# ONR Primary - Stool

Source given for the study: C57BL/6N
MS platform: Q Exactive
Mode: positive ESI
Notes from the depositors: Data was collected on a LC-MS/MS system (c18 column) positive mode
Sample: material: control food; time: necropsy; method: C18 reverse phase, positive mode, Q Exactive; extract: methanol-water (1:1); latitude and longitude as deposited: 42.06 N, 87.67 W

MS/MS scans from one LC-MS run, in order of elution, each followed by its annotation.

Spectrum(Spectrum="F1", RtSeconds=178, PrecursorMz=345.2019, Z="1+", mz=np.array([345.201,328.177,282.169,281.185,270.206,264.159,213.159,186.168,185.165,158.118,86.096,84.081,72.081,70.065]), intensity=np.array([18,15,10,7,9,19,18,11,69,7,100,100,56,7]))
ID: Best ion formula, uncertain: C16H29N2O6+. Estimated probability 0.85.
Annotated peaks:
- 345.201 = C16H29N2O6+ (precursor)
- 282.169 = C15H24NO4+ loss of CH5NO2
- 270.206 = C15H28NO3+ loss of CHNO3
- 264.159 = C15H22NO3+ loss of CH7NO3
- 213.159 = C11H21N2O2+
- 185.165 = C10H21N2O+
- 158.118 = C8H16NO2+
- 86.096 = C5H12N+
- 84.081 = C5H10N+
- 72.081 = C4H10N+
- 70.065 = C4H8N+

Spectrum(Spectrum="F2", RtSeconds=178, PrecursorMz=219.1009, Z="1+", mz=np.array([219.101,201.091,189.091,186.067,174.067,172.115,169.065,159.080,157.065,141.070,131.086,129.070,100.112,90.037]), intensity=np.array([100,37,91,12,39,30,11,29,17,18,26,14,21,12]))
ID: Ion formula C13H15O3+; adduct and structure open. Estimated probability 1.00.
Annotated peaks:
- 219.101 = C13H15O3+ (precursor)
- 201.091 = C13H13O2+ loss of H2O
- 189.091 = C12H13O2+ loss of CH2O
- 186.067 = C12H10O2+•
- 174.067 = C11H10O2+•
- 169.065 = C12H9O+ loss of CH6O2
- 159.080 = C11H11O+ loss of C2H4O2
- 157.065 = C11H9O+ loss of C2H6O2
- 141.070 = C11H9+ loss of C2H6O3
- 131.086 = C10H11+ loss of C3H4O3
- 129.070 = C10H9+ loss of C3H6O3

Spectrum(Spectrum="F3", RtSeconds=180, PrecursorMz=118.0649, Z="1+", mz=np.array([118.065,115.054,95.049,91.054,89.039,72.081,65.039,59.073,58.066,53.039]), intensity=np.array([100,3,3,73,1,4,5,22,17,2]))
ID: Ion formula C8H8N+; adduct and structure open. Class: Indoles and derivatives. Estimated probability 1.00.
Annotated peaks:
- 118.065 = C8H8N+ (precursor)
- 91.054 = C7H7+ loss of HCN
- 65.039 = C5H5+ loss of C3H3N

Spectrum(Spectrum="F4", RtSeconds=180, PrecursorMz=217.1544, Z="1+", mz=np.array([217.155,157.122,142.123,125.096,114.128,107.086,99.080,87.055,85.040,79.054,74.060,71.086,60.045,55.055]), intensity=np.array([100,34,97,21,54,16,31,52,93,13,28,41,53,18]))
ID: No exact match. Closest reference: prima-1, O=C1C2CCN(CC2)C1(CO)CO ([M+NH4]+ 203.1390), shifted by +14.0157 (+CH2). Ion C10H21N2O3+, neutral C10H17NO3. Likely change: one more CH2 (methylated form or homolog). Treat the relationship as a lead only.
Annotated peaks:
- 217.155 = C10H21N2O3+ (precursor)
- 157.122 = C9H17O2+ loss of CH4N2O
- 142.123 = C8H16NO+ loss of C2H5NO2
- 125.096 = C8H13O+ loss of C2H8N2O2
- 114.128 = C7H16N+
- 107.086 = C8H11+
- 99.080 = C6H11O+
- 87.055 = C3H7N2O+
- 85.040 = C3H5N2O+
- 79.054 = C6H7+
- 74.060 = C3H8NO+
- 71.086 = C5H11+
- 60.045 = C2H6NO+
- 55.055 = C4H7+

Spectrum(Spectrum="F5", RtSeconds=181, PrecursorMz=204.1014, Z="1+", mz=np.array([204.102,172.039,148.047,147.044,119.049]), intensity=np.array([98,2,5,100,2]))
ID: Ion formula C12H14NO2+; adduct and structure open. Estimated probability 0.99.
Annotated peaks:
- 204.102 = C12H14NO2+ (precursor)
- 147.044 = C9H7O2+ loss of C3H7N

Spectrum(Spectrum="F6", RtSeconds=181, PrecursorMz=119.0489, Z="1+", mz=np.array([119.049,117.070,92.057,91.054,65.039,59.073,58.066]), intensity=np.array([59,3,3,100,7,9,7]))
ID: Ion formula C8H7O+; adduct and structure open. Estimated probability 1.00.
Annotated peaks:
- 119.049 = C8H7O+ (precursor)
- 91.054 = C7H7+ loss of CO
- 65.039 = C5H5+ loss of C3H2O

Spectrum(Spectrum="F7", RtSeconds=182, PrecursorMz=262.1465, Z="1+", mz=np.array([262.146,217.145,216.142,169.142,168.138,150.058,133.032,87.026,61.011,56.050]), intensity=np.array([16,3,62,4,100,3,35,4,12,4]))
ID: C12H24NO3S+; most likely C12H23NO3S as [M+H]+. No structure assigned. Class: Carboxylic acids and derivatives. Estimated probability 0.99.
Ranked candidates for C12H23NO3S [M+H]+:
- CCCCCC(=O)CNC(CCSC)C(=O)O (in silico) 0.21
- other 0.79
Annotated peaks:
- 262.146 = C12H24NO3S+ (precursor)
- 216.142 = C11H22NOS+ loss of CH2O2
- 168.138 = C10H18NO+ loss of C2H6O2S
- 133.032 = C5H9O2S+
- 87.026 = C4H7S+
- 61.011 = C2H5S+
- 56.050 = C3H6N+

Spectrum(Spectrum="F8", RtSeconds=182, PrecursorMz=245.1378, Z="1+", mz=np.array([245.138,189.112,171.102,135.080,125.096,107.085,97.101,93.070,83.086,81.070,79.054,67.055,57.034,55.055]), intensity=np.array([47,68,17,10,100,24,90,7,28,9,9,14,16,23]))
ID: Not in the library, but it fragments like Diethyl 2-methyl-3-oxosuccinate (CCOC(=O)C(=O)C(C)C(=O)OCC) offset by +42.0470 = +C3H6. Likely C12H20O5, observed as [M+H]+. The scaffold is a hypothesis.
Annotated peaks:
- 245.138 = C12H21O5+ (precursor)
- 189.112 = C9H17O4+ loss of C3H4O
- 171.102 = C9H15O3+ loss of C3H6O2
- 135.080 = C9H11O+
- 125.096 = C8H13O+
- 107.085 = C8H11+
- 97.101 = C7H13+
- 93.070 = C7H9+
- 83.086 = C6H11+
- 81.070 = C6H9+
- 79.054 = C6H7+
- 67.055 = C5H7+
- 57.034 = C3H5O+
- 55.055 = C4H7+
